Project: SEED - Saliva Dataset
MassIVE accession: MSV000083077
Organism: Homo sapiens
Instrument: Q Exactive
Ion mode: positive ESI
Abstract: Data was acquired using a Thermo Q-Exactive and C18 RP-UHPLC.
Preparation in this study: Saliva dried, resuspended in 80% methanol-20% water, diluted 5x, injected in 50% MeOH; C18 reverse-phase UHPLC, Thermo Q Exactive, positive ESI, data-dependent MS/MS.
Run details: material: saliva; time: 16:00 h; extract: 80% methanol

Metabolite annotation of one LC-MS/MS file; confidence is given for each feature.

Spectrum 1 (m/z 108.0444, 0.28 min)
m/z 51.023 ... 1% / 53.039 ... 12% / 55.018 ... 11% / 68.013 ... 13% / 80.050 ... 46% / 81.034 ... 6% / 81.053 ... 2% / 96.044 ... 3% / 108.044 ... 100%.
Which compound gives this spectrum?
Ion formula probably C6H6NO+. Estimated probability 0.86.
Assigned peaks: 53.039 C4H5+ | 55.018 C3H3O+ | 68.013 C3H2NO+ | 80.050 C5H6N+ | 81.034 C5H5O+ | 108.044 C6H6NO+ precursor

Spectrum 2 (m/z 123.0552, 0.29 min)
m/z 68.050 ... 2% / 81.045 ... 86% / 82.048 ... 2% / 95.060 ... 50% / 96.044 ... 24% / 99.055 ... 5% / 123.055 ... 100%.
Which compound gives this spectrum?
Composition C6H7N2O+; not identified further. Class: Azoles. Estimated probability 1.00.
Assigned peaks: 81.045 C4H5N2+ | 95.060 C5H7N2+ | 96.044 C5H6NO+ | 123.055 C6H7N2O+ precursor

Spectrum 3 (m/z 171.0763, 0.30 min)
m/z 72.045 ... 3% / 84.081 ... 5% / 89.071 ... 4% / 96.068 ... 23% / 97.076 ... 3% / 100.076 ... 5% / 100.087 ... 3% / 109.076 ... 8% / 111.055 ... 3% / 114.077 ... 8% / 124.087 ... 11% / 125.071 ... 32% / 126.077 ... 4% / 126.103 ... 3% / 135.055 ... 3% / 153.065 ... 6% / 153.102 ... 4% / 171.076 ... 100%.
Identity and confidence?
Ion C7H11N2O3+, likely [M+H]+ of C7H10N2O3; structure open. Estimated probability 0.95.
Assigned peaks: 72.045 C3H6NO+ | 84.081 C5H10N+ | 89.071 C3H9N2O+ | 97.076 C5H9N2+ | 100.076 C5H10NO+ | 109.076 C6H9N2+ | 111.055 C5H7N2O+ | 125.071 C6H9N2O+ | 135.055 C7H7N2O+ | 153.065 C7H9N2O2+ | 171.076 C7H11N2O3+ precursor
